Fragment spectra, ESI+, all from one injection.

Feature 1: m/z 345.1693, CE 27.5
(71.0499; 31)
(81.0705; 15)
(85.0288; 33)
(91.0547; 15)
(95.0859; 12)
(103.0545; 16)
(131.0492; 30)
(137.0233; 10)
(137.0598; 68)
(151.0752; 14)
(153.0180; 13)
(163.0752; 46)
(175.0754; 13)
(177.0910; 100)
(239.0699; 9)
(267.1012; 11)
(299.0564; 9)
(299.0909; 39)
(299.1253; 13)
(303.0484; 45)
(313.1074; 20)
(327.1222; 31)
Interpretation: Ion C20H25O5+, likely [M+H]+ of C20H24O5; structure open.
Possible structures for C20H24O5 [M+H]+ (probability): COc1cc(CCC(O)CC(=O)CCc2ccc(O)cc2)ccc1O 0.06; CC=Cc1ccc(OC(C)C(O)c2ccc(O)c(OC)c2)c(OC)c1 0.05; none of these 0.89
Assigned peaks: m/z 71.0499 C4H7O+; m/z 81.0705 C6H9+; m/z 85.0288 C4H5O2+; m/z 91.0547 C7H7+; m/z 95.0859 C7H11+; m/z 103.0545 C8H7+; m/z 131.0492 C9H7O+; m/z 137.0233 C7H5O3+; m/z 137.0598 C8H9O2+; m/z 151.0752 C9H11O2+ (loss of C11H14O3); m/z 153.0180 C7H5O4+ (loss of C13H20O); m/z 163.0752 C10H11O2+ (loss of C10H14O3); m/z 175.0754 C11H11O2+ (loss of C9H14O3); m/z 177.0910 C11H13O2+ (loss of C9H12O3); m/z 267.1012 C17H15O3+ (loss of C3H10O2)

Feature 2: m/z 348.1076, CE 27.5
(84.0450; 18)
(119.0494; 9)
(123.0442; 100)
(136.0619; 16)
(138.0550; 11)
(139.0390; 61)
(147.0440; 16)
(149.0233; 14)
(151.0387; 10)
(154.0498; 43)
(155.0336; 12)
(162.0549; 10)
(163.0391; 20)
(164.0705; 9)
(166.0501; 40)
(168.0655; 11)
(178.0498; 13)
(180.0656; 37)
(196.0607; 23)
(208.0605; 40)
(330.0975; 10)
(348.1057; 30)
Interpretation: Ion C17H18NO7+, likely [M+H]+ of C17H17NO7; structure open.
Assigned peaks: m/z 84.0450 C4H6NO+; m/z 119.0494 C8H7O+; m/z 123.0442 C7H7O2+; m/z 138.0550 C7H8NO2+; m/z 139.0390 C7H7O3+; m/z 147.0440 C9H7O2+; m/z 149.0233 C8H5O3+ (loss of C9H13NO4); m/z 151.0387 C8H7O3+ (loss of C9H11NO4); m/z 154.0498 C7H8NO3+ (loss of C10H10O4); m/z 155.0336 C7H7O4+ (loss of C10H11NO3); m/z 162.0549 C9H8NO2+ (loss of C8H10O5); m/z 163.0391 C9H7O3+ (loss of C8H11NO4); m/z 164.0705 C9H10NO2+ (loss of C8H8O5); m/z 166.0501 C8H8NO3+ (loss of C9H10O4); m/z 168.0655 C8H10NO3+ (loss of C9H8O4); m/z 178.0498 C9H8NO3+ (loss of C8H10O4); m/z 180.0656 C9H10NO3+ (loss of C8H8O4); m/z 196.0607 C9H10NO4+ (loss of C8H8O3); m/z 208.0605 C10H10NO4+ (loss of C7H8O3); m/z 330.0975 C17H16NO6+ (loss of H2O); m/z 348.1057 precursor

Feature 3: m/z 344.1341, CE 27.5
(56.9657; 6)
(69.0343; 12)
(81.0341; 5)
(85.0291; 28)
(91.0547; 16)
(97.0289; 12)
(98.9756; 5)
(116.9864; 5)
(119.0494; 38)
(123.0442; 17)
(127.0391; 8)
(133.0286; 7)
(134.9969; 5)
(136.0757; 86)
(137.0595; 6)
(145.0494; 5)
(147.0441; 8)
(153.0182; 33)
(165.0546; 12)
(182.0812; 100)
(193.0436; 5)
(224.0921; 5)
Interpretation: Ion C15H22NO8+, likely [M+H]+ of C15H21NO8; structure open.
Possible structures for C15H21NO8 [M+H]+ (probability): beta-Glucopyranosyl-O-tyrosine, NC(Cc1ccc(OC2OC(CO)C(O)C(O)C2O)cc1)C(=O)O 0.27; O=C(O)C(Cc1ccc(O)cc1)NC1OC(CO)C(O)C(O)C1O 0.24; none of these 0.49
Assigned peaks: m/z 69.0343 C4H5O+; m/z 81.0341 C5H5O+; m/z 85.0291 C4H5O2+; m/z 91.0547 C7H7+; m/z 97.0289 C5H5O2+; m/z 119.0494 C8H7O+; m/z 123.0442 C7H7O2+; m/z 127.0391 C6H7O3+; m/z 133.0286 C8H5O2+; m/z 136.0757 C8H10NO+; m/z 137.0595 C8H9O2+; m/z 145.0494 C6H9O4+ (loss of C9H13NO4); m/z 147.0441 C9H7O2+ (loss of C6H15NO6); m/z 153.0182 C7H5O4+ (loss of C8H17NO4); m/z 165.0546 C9H9O3+ (loss of C6H13NO5); m/z 182.0812 C9H12NO3+ (loss of C6H10O5); m/z 224.0921 C11H14NO4+ (loss of C4H8O4)

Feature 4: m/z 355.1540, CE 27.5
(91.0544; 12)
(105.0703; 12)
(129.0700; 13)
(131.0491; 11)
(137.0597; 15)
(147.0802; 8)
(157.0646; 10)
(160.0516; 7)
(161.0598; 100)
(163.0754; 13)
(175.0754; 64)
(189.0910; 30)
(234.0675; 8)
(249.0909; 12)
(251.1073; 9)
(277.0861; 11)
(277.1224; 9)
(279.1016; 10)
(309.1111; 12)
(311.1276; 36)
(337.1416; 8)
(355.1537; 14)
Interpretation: Ion formula C21H23O5+; adduct and structure open.
Assigned peaks: m/z 91.0544 C7H7+; m/z 105.0703 C8H9+; m/z 129.0700 C10H9+; m/z 131.0491 C9H7O+; m/z 137.0597 C8H9O2+; m/z 147.0802 C10H11O+; m/z 157.0646 C11H9O+ (loss of C10H14O4); m/z 161.0598 C10H9O2+ (loss of C11H14O3); m/z 163.0754 C10H11O2+ (loss of C11H12O3); m/z 175.0754 C11H11O2+ (loss of C10H12O3); m/z 189.0910 C12H13O2+ (loss of C9H10O3); m/z 249.0909 C17H13O2+ (loss of C4H10O3); m/z 251.1073 C17H15O2+ (loss of C4H8O3); m/z 277.0861 C18H13O3+ (loss of C3H10O2); m/z 277.1224 C19H17O2+ (loss of C2H6O3); m/z 279.1016 C18H15O3+ (loss of C3H8O2); m/z 311.1276 C19H19O4+ (loss of C2H4O); m/z 355.1537 precursor

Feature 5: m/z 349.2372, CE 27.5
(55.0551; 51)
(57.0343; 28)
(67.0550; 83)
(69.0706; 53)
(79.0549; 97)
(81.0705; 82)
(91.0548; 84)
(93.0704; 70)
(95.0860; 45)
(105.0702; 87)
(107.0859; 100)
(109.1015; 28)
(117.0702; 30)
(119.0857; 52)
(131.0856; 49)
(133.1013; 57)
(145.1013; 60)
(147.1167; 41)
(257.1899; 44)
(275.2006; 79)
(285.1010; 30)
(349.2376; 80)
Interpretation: Ion formula C21H33O4+; adduct and structure open.
Assigned peaks: m/z 55.0551 C4H7+; m/z 57.0343 C3H5O+; m/z 67.0550 C5H7+; m/z 69.0706 C5H9+; m/z 79.0549 C6H7+; m/z 81.0705 C6H9+; m/z 91.0548 C7H7+; m/z 93.0704 C7H9+; m/z 95.0860 C7H11+; m/z 105.0702 C8H9+; m/z 107.0859 C8H11+; m/z 109.1015 C8H13+; m/z 117.0702 C9H9+; m/z 119.0857 C9H11+; m/z 131.0856 C10H11+; m/z 133.1013 C10H13+; m/z 145.1013 C11H13+; m/z 147.1167 C11H15+; m/z 257.1899 C18H25O+ (loss of C3H8O3); m/z 275.2006 C18H27O2+ (loss of C3H6O2); m/z 349.2376 precursor

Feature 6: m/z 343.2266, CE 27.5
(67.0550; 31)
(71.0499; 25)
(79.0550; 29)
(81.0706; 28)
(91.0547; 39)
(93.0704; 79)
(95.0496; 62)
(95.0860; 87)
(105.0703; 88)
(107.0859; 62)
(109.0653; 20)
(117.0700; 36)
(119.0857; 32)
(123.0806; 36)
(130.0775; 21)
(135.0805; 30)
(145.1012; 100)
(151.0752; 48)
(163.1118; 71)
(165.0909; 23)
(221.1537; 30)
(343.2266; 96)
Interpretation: Level 3: related to the [M+H]+ ion of 7-ethenyl-1,4a,7-trimethyl-6-oxo-2,3,4,8,8a,9,10,10a-octahydrophenanthrene-1-carboxylic acid, C=CC1(C)CC2CCC3C(C)(C(=O)O)CCCC3(C)C2=CC1=O, with +C2H2 (+26.0157 Da). 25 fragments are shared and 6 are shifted. Likely C22H30O3, observed as [M+H]+. The formula is firmer than the structure.
Assigned peaks: m/z 67.0550 C5H7+; m/z 79.0550 C6H7+; m/z 81.0706 C6H9+; m/z 91.0547 C7H7+; m/z 93.0704 C7H9+; m/z 95.0496 C6H7O+; m/z 95.0860 C7H11+; m/z 105.0703 C8H9+; m/z 107.0859 C8H11+; m/z 109.0653 C7H9O+; m/z 117.0700 C9H9+; m/z 119.0857 C9H11+; m/z 123.0806 C8H11O+; m/z 130.0775 C10H10+•; m/z 135.0805 C9H11O+; m/z 145.1012 C11H13+ (loss of C11H18O3); m/z 163.1118 C11H15O+ (loss of C11H16O2); m/z 343.2266 precursor

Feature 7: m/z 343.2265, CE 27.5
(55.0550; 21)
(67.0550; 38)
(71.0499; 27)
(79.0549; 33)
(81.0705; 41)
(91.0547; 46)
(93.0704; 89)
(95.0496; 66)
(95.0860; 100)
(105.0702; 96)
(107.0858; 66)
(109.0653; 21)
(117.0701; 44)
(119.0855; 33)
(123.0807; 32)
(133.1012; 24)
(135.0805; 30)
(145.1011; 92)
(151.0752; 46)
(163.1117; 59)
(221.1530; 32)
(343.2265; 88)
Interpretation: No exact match. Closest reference: Tibolone, C#CC1(O)CCC2C3C(C)CC4=C(CCC(=O)C4)C3CCC21C ([M+H]+ 313.2162), shifted by +30.0106 (+CH2O). (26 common, 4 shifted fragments) Ion C22H31O3+, neutral C22H30O3. Treat the relationship as a lead only.
Assigned peaks: m/z 55.0550 C4H7+; m/z 67.0550 C5H7+; m/z 79.0549 C6H7+; m/z 81.0705 C6H9+; m/z 91.0547 C7H7+; m/z 93.0704 C7H9+; m/z 95.0496 C6H7O+; m/z 95.0860 C7H11+; m/z 105.0702 C8H9+; m/z 107.0858 C8H11+; m/z 109.0653 C7H9O+; m/z 117.0701 C9H9+; m/z 119.0855 C9H11+; m/z 123.0807 C8H11O+; m/z 133.1012 C10H13+; m/z 135.0805 C9H11O+; m/z 145.1011 C11H13+ (loss of C11H18O3); m/z 151.0752 C9H11O2+ (loss of C13H20O); m/z 163.1117 C11H15O+ (loss of C11H16O2); m/z 343.2265 precursor

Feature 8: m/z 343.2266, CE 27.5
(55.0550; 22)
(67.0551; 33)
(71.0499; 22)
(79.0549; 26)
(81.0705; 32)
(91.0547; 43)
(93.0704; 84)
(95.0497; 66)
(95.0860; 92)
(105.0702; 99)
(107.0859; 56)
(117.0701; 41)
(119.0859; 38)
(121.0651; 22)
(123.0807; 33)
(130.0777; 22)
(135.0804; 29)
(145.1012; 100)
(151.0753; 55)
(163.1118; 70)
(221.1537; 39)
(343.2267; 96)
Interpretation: Ion formula C22H31O3+; adduct and structure open.
Assigned peaks: m/z 55.0550 C4H7+; m/z 67.0551 C5H7+; m/z 71.0499 C4H7O+; m/z 79.0549 C6H7+; m/z 81.0705 C6H9+; m/z 91.0547 C7H7+; m/z 93.0704 C7H9+; m/z 95.0497 C6H7O+; m/z 95.0860 C7H11+; m/z 105.0702 C8H9+; m/z 107.0859 C8H11+; m/z 117.0701 C9H9+; m/z 119.0859 C9H11+; m/z 121.0651 C8H9O+; m/z 123.0807 C8H11O+; m/z 130.0777 C10H10+•; m/z 135.0804 C9H11O+; m/z 145.1012 C11H13+ (loss of C11H18O3); m/z 151.0753 C9H11O2+ (loss of C13H20O); m/z 163.1118 C11H15O+ (loss of C11H16O2); m/z 221.1537 C14H21O2+ (loss of C8H10O); m/z 343.2267 precursor

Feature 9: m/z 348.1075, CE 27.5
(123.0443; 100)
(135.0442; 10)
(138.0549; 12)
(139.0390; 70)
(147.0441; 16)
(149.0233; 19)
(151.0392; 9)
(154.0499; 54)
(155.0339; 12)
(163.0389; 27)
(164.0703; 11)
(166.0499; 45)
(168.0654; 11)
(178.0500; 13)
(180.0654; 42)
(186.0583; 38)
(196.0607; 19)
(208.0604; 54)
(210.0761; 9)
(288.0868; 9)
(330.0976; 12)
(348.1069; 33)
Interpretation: Ion C17H18NO7+, likely [M+H]+ of C17H17NO7; structure open.
Assigned peaks: m/z 123.0443 C7H7O2+; m/z 135.0442 C8H7O2+; m/z 138.0549 C7H8NO2+; m/z 139.0390 C7H7O3+; m/z 147.0441 C9H7O2+; m/z 149.0233 C8H5O3+ (loss of C9H13NO4); m/z 151.0392 C8H7O3+ (loss of C9H11NO4); m/z 154.0499 C7H8NO3+ (loss of C10H10O4); m/z 155.0339 C7H7O4+ (loss of C10H11NO3); m/z 163.0389 C9H7O3+ (loss of C8H11NO4); m/z 164.0703 C9H10NO2+ (loss of C8H8O5); m/z 166.0499 C8H8NO3+ (loss of C9H10O4); m/z 168.0654 C8H10NO3+ (loss of C9H8O4); m/z 178.0500 C9H8NO3+ (loss of C8H10O4); m/z 180.0654 C9H10NO3+ (loss of C8H8O4); m/z 196.0607 C9H10NO4+ (loss of C8H8O3); m/z 208.0604 C10H10NO4+ (loss of C7H8O3); m/z 210.0761 C10H12NO4+ (loss of C7H6O3); m/z 288.0868 C15H14NO5+ (loss of C2H4O2); m/z 330.0976 C17H16NO6+ (loss of H2O); m/z 348.1069 precursor

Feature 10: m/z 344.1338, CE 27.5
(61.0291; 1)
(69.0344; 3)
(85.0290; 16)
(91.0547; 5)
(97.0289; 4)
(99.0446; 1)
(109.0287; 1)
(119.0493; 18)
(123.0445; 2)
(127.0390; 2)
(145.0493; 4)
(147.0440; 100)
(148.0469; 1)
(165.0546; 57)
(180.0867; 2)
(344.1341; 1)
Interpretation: Ion C15H22NO8+, likely [M+NH4]+ of C15H18O8; structure open.
Possible structures for C15H18O8 [M+NH4]+ (probability): O=C(O)C=Cc1ccc(OC2OC(CO)C(O)C(O)C2O)cc1 0.30; Coumaroyl Hexoside, O=C(C=Cc1ccc(O)cc1)OC1OC(CO)C(O)C(O)C1O 0.08; O=C(O)C=Cc1ccccc1OC1OC(CO)C(O)C(O)C1O 0.05; none of these 0.57
Assigned peaks: m/z 85.0290 C4H5O2+; m/z 91.0547 C7H7+; m/z 97.0289 C5H5O2+; m/z 119.0493 C8H7O+; m/z 145.0493 C6H9O4+ (loss of C9H13NO4); m/z 147.0440 C9H7O2+ (loss of C6H15NO6); m/z 165.0546 C9H9O3+ (loss of C6H13NO5); m/z 344.1341 precursor

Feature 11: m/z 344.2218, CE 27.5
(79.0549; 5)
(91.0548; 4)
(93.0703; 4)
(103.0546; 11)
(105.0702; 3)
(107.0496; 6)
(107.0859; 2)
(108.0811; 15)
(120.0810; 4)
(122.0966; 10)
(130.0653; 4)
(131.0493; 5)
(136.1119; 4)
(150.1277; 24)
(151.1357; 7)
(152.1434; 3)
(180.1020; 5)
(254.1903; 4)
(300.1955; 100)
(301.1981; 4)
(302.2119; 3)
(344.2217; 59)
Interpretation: Ion formula C21H30NO3+; adduct and structure open.
Assigned peaks: m/z 79.0549 C6H7+; m/z 103.0546 C8H7+; m/z 107.0496 C7H7O+; m/z 108.0811 C7H10N+; m/z 122.0966 C8H12N+; m/z 131.0493 C9H7O+; m/z 136.1119 C9H14N+; m/z 150.1277 C10H16N+ (loss of C11H14O3); m/z 180.1020 C10H14NO2+ (loss of C11H16O); m/z 300.1955 C19H26NO2+ (loss of C2H4O); m/z 344.2217 precursor

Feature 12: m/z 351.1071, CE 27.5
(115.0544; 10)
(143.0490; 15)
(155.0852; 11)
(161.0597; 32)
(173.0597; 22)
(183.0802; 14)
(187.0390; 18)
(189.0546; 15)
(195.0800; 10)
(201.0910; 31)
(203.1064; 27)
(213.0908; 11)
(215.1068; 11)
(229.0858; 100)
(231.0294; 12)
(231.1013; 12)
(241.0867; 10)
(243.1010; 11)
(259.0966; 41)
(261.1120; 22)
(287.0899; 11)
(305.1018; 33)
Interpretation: Ion formula C17H19O8+; adduct and structure open.
Assigned peaks: m/z 115.0544 C9H7+; m/z 143.0490 C10H7O+; m/z 155.0852 C12H11+ (loss of C5H8O8); m/z 161.0597 C10H9O2+ (loss of C7H10O6); m/z 173.0597 C11H9O2+ (loss of C6H10O6); m/z 183.0802 C13H11O+ (loss of C4H8O7); m/z 187.0390 C11H7O3+ (loss of C6H12O5); m/z 189.0546 C11H9O3+ (loss of C6H10O5); m/z 195.0800 C14H11O+ (loss of C3H8O7); m/z 201.0910 C13H13O2+ (loss of C4H6O6); m/z 203.1064 C13H15O2+ (loss of C4H4O6); m/z 213.0908 C14H13O2+ (loss of C3H6O6); m/z 215.1068 C14H15O2+ (loss of C3H4O6); m/z 229.0858 C14H13O3+ (loss of C3H6O5); m/z 231.0294 C12H7O5+ (loss of C5H12O3); m/z 231.1013 C14H15O3+ (loss of C3H4O5); m/z 241.0867 C15H13O3+ (loss of C2H6O5); m/z 243.1010 C15H15O3+ (loss of C2H4O5); m/z 259.0966 C15H15O4+ (loss of C2H4O4); m/z 261.1120 C15H17O4+ (loss of C2H2O4); m/z 305.1018 C16H17O6+ (loss of CH2O2)

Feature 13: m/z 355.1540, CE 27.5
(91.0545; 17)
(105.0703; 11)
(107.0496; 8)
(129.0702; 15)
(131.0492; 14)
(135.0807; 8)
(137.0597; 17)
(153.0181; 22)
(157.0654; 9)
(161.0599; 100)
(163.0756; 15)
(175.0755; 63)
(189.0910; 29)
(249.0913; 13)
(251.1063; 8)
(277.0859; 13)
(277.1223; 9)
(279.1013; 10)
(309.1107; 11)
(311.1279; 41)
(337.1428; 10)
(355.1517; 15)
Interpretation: Ion formula C21H23O5+; adduct and structure open.
Assigned peaks: m/z 91.0545 C7H7+; m/z 105.0703 C8H9+; m/z 107.0496 C7H7O+; m/z 129.0702 C10H9+; m/z 131.0492 C9H7O+; m/z 135.0807 C9H11O+; m/z 137.0597 C8H9O2+; m/z 153.0181 C7H5O4+; m/z 157.0654 C11H9O+ (loss of C10H14O4); m/z 161.0599 C10H9O2+ (loss of C11H14O3); m/z 163.0756 C10H11O2+ (loss of C11H12O3); m/z 175.0755 C11H11O2+ (loss of C10H12O3); m/z 189.0910 C12H13O2+ (loss of C9H10O3); m/z 249.0913 C17H13O2+ (loss of C4H10O3); m/z 251.1063 C17H15O2+ (loss of C4H8O3); m/z 277.0859 C18H13O3+ (loss of C3H10O2); m/z 277.1223 C19H17O2+ (loss of C2H6O3); m/z 279.1013 C18H15O3+ (loss of C3H8O2); m/z 311.1279 C19H19O4+ (loss of C2H4O); m/z 337.1428 C21H21O4+ (loss of H2O); m/z 355.1517 precursor

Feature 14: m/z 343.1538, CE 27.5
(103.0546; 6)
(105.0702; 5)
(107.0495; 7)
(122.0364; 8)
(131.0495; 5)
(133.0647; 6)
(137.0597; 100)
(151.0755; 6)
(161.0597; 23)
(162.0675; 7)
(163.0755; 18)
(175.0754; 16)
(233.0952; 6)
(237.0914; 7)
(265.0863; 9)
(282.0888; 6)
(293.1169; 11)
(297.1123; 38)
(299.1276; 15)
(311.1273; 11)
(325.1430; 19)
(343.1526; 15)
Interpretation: Ion formula C20H23O5+; adduct and structure open.
Assigned peaks: m/z 103.0546 C8H7+; m/z 105.0702 C8H9+; m/z 107.0495 C7H7O+; m/z 131.0495 C9H7O+; m/z 133.0647 C9H9O+; m/z 137.0597 C8H9O2+; m/z 151.0755 C9H11O2+ (loss of C11H12O3); m/z 161.0597 C10H9O2+ (loss of C10H14O3); m/z 163.0755 C10H11O2+ (loss of C10H12O3); m/z 175.0754 C11H11O2+ (loss of C9H12O3); m/z 233.0952 C17H13O+ (loss of C3H10O4); m/z 237.0914 C16H13O2+ (loss of C4H10O3); m/z 265.0863 C17H13O3+ (loss of C3H10O2); m/z 293.1169 C19H17O3+ (loss of CH6O2); m/z 297.1123 C18H17O4+ (loss of C2H6O); m/z 299.1276 C18H19O4+ (loss of C2H4O); m/z 311.1273 C19H19O4+ (loss of CH4O); m/z 325.1430 C20H21O4+ (loss of H2O); m/z 343.1526 precursor

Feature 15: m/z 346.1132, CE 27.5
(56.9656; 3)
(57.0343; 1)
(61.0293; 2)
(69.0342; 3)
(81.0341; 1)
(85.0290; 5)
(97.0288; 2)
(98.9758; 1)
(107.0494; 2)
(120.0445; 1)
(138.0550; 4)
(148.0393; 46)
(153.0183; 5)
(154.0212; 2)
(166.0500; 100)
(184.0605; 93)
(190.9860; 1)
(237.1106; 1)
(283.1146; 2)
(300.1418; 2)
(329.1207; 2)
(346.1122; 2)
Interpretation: Ion C14H20NO9+, likely [M+H]+ of C14H19NO9; structure open.
Assigned peaks: m/z 85.0290 C4H5O2+; m/z 138.0550 C7H8NO2+; m/z 148.0393 C8H6NO2+ (loss of C6H14O7); m/z 153.0183 C7H5O4+ (loss of C7H15NO5); m/z 166.0500 C8H8NO3+ (loss of C6H12O6); m/z 184.0605 C8H10NO4+ (loss of C6H10O5); m/z 346.1122 precursor

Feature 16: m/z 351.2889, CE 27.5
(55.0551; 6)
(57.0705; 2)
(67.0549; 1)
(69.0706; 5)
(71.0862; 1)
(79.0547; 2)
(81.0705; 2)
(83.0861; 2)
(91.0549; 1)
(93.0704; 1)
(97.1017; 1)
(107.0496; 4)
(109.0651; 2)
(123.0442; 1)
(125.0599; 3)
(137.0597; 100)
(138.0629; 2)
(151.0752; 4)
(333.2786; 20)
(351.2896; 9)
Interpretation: Ion C22H39O3+, likely [M+H]+ of C22H38O3; structure open.
Assigned peaks: m/z 55.0551 C4H7+; m/z 69.0706 C5H9+; m/z 107.0496 C7H7O+; m/z 137.0597 C8H9O2+; m/z 333.2786 C22H37O2+ (loss of H2O); m/z 351.2896 precursor

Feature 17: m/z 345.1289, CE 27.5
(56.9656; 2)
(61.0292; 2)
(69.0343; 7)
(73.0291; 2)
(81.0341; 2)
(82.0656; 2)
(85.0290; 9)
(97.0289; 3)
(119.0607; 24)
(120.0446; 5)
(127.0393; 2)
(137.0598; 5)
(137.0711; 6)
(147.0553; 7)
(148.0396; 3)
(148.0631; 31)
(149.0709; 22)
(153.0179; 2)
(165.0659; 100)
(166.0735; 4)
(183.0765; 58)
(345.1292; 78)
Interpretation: Ion C14H21N2O8+, likely [M+H]+ of C14H20N2O8; structure open.
Assigned peaks: m/z 69.0343 C4H5O+; m/z 85.0290 C4H5O2+; m/z 119.0607 C7H7N2+; m/z 120.0446 C7H6NO+; m/z 137.0598 C8H9O2+; m/z 137.0711 C7H9N2O+; m/z 147.0553 C8H7N2O+ (loss of C6H14O7); m/z 148.0631 C8H8N2O+•; m/z 149.0709 C8H9N2O+ (loss of C6H12O7); m/z 165.0659 C8H9N2O2+ (loss of C6H12O6); m/z 183.0765 C8H11N2O3+ (loss of C6H10O5); m/z 345.1292 precursor

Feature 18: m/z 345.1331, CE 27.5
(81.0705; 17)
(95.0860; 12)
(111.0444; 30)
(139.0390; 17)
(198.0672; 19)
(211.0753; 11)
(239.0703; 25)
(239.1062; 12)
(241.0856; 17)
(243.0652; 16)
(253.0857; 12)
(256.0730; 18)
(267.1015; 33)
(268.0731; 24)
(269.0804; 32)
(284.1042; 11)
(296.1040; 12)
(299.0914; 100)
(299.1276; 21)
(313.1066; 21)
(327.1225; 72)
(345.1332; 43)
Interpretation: Ion C19H21O6+, likely [M+H]+ of C19H20O6; structure open.
Assigned peaks: m/z 81.0705 C6H9+; m/z 95.0860 C7H11+; m/z 111.0444 C6H7O2+; m/z 139.0390 C7H7O3+; m/z 198.0672 C13H10O2+•; m/z 211.0753 C14H11O2+ (loss of C5H10O4); m/z 239.0703 C15H11O3+ (loss of C4H10O3); m/z 239.1062 C16H15O2+ (loss of C3H6O4); m/z 241.0856 C15H13O3+ (loss of C4H8O3); m/z 243.0652 C14H11O4+ (loss of C5H10O2); m/z 253.0857 C16H13O3+ (loss of C3H8O3); m/z 256.0730 C15H12O4+•; m/z 267.1015 C17H15O3+ (loss of C2H6O3); m/z 268.0731 C16H12O4+•; m/z 269.0804 C16H13O4+ (loss of C3H8O2); m/z 284.1042 C17H16O4+•; m/z 296.1040 C18H16O4+•; m/z 299.0914 C17H15O5+ (loss of C2H6O); m/z 299.1276 C18H19O4+ (loss of CH2O2); m/z 313.1066 C18H17O5+ (loss of CH4O); m/z 327.1225 C19H19O5+ (loss of H2O); m/z 345.1332 precursor

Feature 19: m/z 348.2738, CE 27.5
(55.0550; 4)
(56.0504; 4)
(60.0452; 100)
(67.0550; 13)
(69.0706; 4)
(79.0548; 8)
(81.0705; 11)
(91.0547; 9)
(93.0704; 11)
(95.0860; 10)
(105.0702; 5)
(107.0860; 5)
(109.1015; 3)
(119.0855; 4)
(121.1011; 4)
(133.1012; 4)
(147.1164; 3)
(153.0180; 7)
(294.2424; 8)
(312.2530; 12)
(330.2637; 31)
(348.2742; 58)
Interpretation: Ion C18H38NO5+, likely [M+H]+ of C18H37NO5; structure open.
Assigned peaks: m/z 56.0504 C3H6N+; m/z 60.0452 C2H6NO+; m/z 67.0550 C5H7+; m/z 79.0548 C6H7+; m/z 81.0705 C6H9+; m/z 91.0547 C7H7+; m/z 93.0704 C7H9+; m/z 95.0860 C7H11+; m/z 105.0702 C8H9+; m/z 107.0860 C8H11+; m/z 294.2424 C18H32NO2+ (loss of 3 H2O); m/z 312.2530 C18H34NO3+ (loss of 2 H2O); m/z 330.2637 C18H36NO4+ (loss of H2O); m/z 348.2742 precursor

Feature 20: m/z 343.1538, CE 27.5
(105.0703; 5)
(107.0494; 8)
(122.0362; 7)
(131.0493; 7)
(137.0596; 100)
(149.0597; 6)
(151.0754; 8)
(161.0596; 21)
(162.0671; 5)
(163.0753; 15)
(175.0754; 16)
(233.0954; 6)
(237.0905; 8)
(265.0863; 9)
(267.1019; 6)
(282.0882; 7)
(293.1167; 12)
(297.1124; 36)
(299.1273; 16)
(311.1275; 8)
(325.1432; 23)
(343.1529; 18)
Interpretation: Ion formula C20H23O5+; adduct and structure open.
Assigned peaks: m/z 105.0703 C8H9+; m/z 107.0494 C7H7O+; m/z 131.0493 C9H7O+; m/z 137.0596 C8H9O2+; m/z 149.0597 C9H9O2+ (loss of C11H14O3); m/z 151.0754 C9H11O2+ (loss of C11H12O3); m/z 161.0596 C10H9O2+ (loss of C10H14O3); m/z 163.0753 C10H11O2+ (loss of C10H12O3); m/z 175.0754 C11H11O2+ (loss of C9H12O3); m/z 233.0954 C17H13O+ (loss of C3H10O4); m/z 237.0905 C16H13O2+ (loss of C4H10O3); m/z 265.0863 C17H13O3+ (loss of C3H10O2); m/z 267.1019 C17H15O3+ (loss of C3H8O2); m/z 293.1167 C19H17O3+ (loss of CH6O2); m/z 297.1124 C18H17O4+ (loss of C2H6O); m/z 299.1273 C18H19O4+ (loss of C2H4O); m/z 311.1275 C19H19O4+ (loss of CH4O); m/z 325.1432 C20H21O4+ (loss of H2O); m/z 343.1529 precursor

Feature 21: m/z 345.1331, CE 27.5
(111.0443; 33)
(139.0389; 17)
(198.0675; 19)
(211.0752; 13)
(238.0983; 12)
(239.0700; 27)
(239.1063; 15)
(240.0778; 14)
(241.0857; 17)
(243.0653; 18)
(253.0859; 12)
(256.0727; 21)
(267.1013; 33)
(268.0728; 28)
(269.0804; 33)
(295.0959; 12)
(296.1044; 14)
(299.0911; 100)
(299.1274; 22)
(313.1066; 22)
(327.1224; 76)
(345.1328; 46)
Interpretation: Ion C19H21O6+, likely [M+H]+ of C19H20O6; structure open.
Assigned peaks: m/z 111.0443 C6H7O2+; m/z 139.0389 C7H7O3+; m/z 198.0675 C13H10O2+•; m/z 211.0752 C14H11O2+ (loss of C5H10O4); m/z 238.0983 C16H14O2+•; m/z 239.0700 C15H11O3+ (loss of C4H10O3); m/z 239.1063 C16H15O2+ (loss of C3H6O4); m/z 240.0778 C15H12O3+•; m/z 241.0857 C15H13O3+ (loss of C4H8O3); m/z 243.0653 C14H11O4+ (loss of C5H10O2); m/z 253.0859 C16H13O3+ (loss of C3H8O3); m/z 256.0727 C15H12O4+•; m/z 267.1013 C17H15O3+ (loss of C2H6O3); m/z 268.0728 C16H12O4+•; m/z 269.0804 C16H13O4+ (loss of C3H8O2); m/z 295.0959 C18H15O4+ (loss of CH6O2); m/z 296.1044 C18H16O4+•; m/z 299.0911 C17H15O5+ (loss of C2H6O); m/z 299.1274 C18H19O4+ (loss of CH2O2); m/z 313.1066 C18H17O5+ (loss of CH4O); m/z 327.1224 C19H19O5+ (loss of H2O); m/z 345.1328 precursor

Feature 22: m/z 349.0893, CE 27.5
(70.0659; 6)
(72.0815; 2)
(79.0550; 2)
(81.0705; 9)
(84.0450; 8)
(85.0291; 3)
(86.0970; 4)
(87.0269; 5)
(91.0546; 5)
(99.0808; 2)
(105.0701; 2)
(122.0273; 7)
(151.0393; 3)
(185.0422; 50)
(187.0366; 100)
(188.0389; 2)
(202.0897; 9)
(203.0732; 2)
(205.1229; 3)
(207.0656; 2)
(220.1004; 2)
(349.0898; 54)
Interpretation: Ion C15H18NaO8+, likely [M+Na]+ of C15H18O8; structure open.
Assigned peaks: m/z 81.0705 C6H9+; m/z 91.0546 C7H7+; m/z 185.0422 C6H10NaO5+ (loss of C9H8O3); m/z 187.0366 C9H8NaO3+ (loss of C6H10O5); m/z 349.0898 precursor

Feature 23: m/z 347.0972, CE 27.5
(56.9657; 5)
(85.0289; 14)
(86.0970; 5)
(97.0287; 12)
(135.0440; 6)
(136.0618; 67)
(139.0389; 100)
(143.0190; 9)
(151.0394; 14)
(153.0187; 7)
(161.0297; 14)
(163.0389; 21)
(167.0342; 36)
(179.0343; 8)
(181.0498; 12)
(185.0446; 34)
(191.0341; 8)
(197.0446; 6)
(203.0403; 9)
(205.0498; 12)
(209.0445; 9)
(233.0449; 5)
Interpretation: Ion C14H19O10+, likely [M+H]+ of C14H18O10; structure open.
Assigned peaks: m/z 85.0289 C4H5O2+; m/z 97.0287 C5H5O2+; m/z 135.0440 C8H7O2+; m/z 139.0389 C7H7O3+; m/z 143.0190 C2H7O7+; m/z 151.0394 C8H7O3+ (loss of C6H12O7); m/z 153.0187 C7H5O4+ (loss of C7H14O6); m/z 163.0389 C9H7O3+ (loss of C5H12O7); m/z 167.0342 C8H7O4+ (loss of C6H12O6); m/z 179.0343 C9H7O4+ (loss of C5H12O6); m/z 181.0498 C9H9O4+ (loss of C5H10O6); m/z 185.0446 C8H9O5+ (loss of C6H10O5); m/z 197.0446 C9H9O5+ (loss of C5H10O5); m/z 203.0403 C4H11O9+ (loss of C10H8O); m/z 205.0498 C11H9O4+ (loss of C3H10O6); m/z 209.0445 C10H9O5+ (loss of C4H10O5); m/z 233.0449 C12H9O5+ (loss of C2H10O5)

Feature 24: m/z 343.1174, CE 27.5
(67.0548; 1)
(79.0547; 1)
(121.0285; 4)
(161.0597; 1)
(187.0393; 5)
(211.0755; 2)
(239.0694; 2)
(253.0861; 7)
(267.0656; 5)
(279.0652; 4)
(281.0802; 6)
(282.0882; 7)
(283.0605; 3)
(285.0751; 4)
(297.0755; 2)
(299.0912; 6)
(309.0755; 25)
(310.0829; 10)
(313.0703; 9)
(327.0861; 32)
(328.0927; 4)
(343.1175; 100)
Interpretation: Ion C19H19O6+, likely [M+H]+ of C19H18O6; structure open.
Assigned peaks: m/z 67.0548 C5H7+; m/z 79.0547 C6H7+; m/z 121.0285 C7H5O2+; m/z 161.0597 C10H9O2+ (loss of C9H10O4); m/z 187.0393 C11H7O3+ (loss of C8H12O3); m/z 211.0755 C14H11O2+ (loss of C5H8O4); m/z 239.0694 C15H11O3+ (loss of C4H8O3); m/z 253.0861 C16H13O3+ (loss of C3H6O3); m/z 267.0656 C16H11O4+ (loss of C3H8O2); m/z 279.0652 C17H11O4+ (loss of C2H8O2); m/z 281.0802 C17H13O4+ (loss of C2H6O2); m/z 282.0882 C17H14O4+•; m/z 283.0605 C16H11O5+ (loss of C3H8O); m/z 285.0751 C16H13O5+ (loss of C3H6O); m/z 297.0755 C17H13O5+ (loss of C2H6O); m/z 299.0912 C17H15O5+ (loss of C2H4O); m/z 309.0755 C18H13O5+ (loss of CH6O); m/z 310.0829 C18H14O5+•; m/z 313.0703 C17H13O6+ (loss of C2H6); m/z 327.0861 C18H15O6+ (loss of CH4); m/z 343.1175 precursor

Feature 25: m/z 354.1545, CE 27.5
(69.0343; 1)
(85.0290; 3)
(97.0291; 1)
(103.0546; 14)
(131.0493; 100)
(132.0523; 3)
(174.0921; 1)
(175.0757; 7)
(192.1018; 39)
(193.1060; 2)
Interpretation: Ion C17H24NO7+, likely [M+H]+ of C17H23NO7; structure open.
Possible structures for C17H23NO7 [M+H]+ (probability): O=C(C=Cc1ccccc1)NCCOC1OC(CO)C(O)C(O)C1O (in silico) 0.17; none of these 0.83
Assigned peaks: m/z 103.0546 C8H7+; m/z 131.0493 C9H7O+; m/z 175.0757 C11H11O2+ (loss of C6H13NO5); m/z 192.1018 C11H14NO2+ (loss of C6H10O5)

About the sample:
Study organism: Cheniella glauca
MS platform: Q Exactive
Title: Reference metabolome of Cheniella glauca, several tissues, redundant spectra removed
